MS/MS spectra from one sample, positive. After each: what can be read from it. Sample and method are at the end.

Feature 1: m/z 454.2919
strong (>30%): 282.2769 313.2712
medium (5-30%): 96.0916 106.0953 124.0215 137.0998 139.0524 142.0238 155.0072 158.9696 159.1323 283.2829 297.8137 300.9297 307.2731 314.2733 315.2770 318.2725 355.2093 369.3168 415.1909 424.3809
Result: Main product ions: 313.2712 C19H37O3+, 158.9696 CH4O7P+, 139.0524 C4H12O3P+. Level 3: LPE 16:0 | C21H44NO7P | [M+H]+. The spectrum gives chain length, not branching or attachment site. RT 6.2 min.

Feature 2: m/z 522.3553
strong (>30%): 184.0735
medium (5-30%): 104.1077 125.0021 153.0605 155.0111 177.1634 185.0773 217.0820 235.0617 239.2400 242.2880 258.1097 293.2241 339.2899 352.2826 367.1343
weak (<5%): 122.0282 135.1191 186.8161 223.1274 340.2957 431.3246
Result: Lipid: LPC 18:1 (C26H52NO7P, [M+H]+). RT 6.3 min.

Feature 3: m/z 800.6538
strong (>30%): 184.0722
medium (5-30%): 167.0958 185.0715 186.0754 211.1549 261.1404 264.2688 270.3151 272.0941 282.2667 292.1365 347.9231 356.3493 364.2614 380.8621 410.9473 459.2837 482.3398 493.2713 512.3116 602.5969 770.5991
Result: [M+H]+ of PC O-38:2, C46H90NO7P (rule-based lipid annotation). RT 7.0 min.

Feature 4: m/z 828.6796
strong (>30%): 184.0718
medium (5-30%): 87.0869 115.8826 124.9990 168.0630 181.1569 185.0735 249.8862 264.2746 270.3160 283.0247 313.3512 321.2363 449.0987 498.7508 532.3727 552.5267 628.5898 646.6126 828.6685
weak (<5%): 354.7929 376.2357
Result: ether phosphatidylcholine; PC O-40:2; C48H94NO7P; [M+H]+. Only the total of carbons and double bonds is known. RT 7.1 min.

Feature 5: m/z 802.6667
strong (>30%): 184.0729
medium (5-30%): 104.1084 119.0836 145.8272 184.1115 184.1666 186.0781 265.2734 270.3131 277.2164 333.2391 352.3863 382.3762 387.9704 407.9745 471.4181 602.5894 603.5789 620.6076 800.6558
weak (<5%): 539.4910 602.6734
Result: Lipid: PC O-38:1 (C46H92NO7P, [M+H]+). Only the total of carbons and double bonds is known. RT 7.3 min.

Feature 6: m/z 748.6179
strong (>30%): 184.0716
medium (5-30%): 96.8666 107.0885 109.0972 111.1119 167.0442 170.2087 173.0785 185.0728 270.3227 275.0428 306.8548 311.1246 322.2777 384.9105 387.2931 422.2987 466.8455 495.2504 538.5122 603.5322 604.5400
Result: Fragment formulas: 604.5400 C35H75NO4P+, 603.5322 C39H71O4+. ether phosphatidylcholine; PC O-34:0; C42H86NO7P; [M+H]+. RT 7.3 min.

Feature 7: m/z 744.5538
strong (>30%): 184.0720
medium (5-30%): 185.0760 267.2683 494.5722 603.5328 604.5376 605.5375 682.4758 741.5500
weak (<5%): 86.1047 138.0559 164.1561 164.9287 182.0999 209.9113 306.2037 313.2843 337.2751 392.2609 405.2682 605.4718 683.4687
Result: Fragments: 682.4758 C38H69NO7P+, 603.5328 C39H71O4+, 267.2683 C18H35O+, 184.0720 C5H15NO4P+. Ion formula C41H79NO8P+; adduct and structure open. Class: Glycerophospholipids. Estimated probability 0.99. RT 8.4 min.

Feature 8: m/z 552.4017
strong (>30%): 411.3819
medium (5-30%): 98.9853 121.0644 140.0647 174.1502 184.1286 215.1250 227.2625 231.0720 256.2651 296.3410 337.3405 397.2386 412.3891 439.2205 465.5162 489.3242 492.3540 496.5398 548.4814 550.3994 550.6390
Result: lysophosphatidylethanolamine; LPE 23:0; C28H58NO7P; [M+H]+. RT 8.5 min.

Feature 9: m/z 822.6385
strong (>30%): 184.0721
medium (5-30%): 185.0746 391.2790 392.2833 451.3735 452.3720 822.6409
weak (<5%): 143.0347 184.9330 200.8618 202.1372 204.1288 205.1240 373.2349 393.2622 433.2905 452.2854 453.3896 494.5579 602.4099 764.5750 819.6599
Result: [M+H]+ of PC O-40:5, C48H88NO7P (rule-based lipid annotation). RT 8.9 min.

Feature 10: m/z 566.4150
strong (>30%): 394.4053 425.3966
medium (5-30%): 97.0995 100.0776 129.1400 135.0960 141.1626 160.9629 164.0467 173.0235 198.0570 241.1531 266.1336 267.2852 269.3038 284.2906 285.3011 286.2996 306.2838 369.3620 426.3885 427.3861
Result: Fragment formulas: 425.3966 C27H53O3+, 394.4053 C26H52NO+, 164.0467 C5H11NO3P+. Level 3: LPE 24:0 | C29H60NO7P | [M+H]+. RT 9.1 min.

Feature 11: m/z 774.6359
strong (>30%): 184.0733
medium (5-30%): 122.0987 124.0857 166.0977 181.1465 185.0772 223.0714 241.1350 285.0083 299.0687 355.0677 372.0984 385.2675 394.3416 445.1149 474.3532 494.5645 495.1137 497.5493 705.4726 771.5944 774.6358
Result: Fragments: 494.5645 C34H72N+, 394.3416 C21H49NO3P+, 223.0714 C8H16O5P+, 184.0733 C5H15NO4P+. [M+H]+ of PC O-36:1, C44H88NO7P (rule-based lipid annotation). Sum composition; the individual chains are not resolved. RT 9.7 min.

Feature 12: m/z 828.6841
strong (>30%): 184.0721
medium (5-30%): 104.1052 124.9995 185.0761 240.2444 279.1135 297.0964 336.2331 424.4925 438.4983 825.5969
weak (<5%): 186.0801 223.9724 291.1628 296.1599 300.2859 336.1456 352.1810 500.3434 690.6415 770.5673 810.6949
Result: Lipid: PC O-40:2 (C48H94NO7P, [M+H]+). RT 9.9 min.

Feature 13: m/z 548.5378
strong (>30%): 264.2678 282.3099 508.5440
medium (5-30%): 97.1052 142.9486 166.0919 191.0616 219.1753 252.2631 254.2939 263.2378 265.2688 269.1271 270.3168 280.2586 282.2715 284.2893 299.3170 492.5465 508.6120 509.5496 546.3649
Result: Lipid: Cer 18:1;O2/18:0 (C36H71NO3, [M+H-H2O]+). RT 12.0 min.

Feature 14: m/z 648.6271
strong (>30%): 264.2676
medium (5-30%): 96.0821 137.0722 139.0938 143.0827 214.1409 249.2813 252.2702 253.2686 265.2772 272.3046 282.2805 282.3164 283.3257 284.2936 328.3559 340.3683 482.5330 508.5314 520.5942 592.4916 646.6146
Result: Lipid: Cer 18:1;O2/24:1 (C42H81NO3, [M+H]+). RT 12.4 min.

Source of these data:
Source given for the study: Pseudomonas aeruginosa group
Instrument: maXis
Health: cystic fibrosis
Material: sputum culture in artificial CF medium
Setting: pH 7
Title: WinCF pH Experiments
Tags: cystic fibrosis
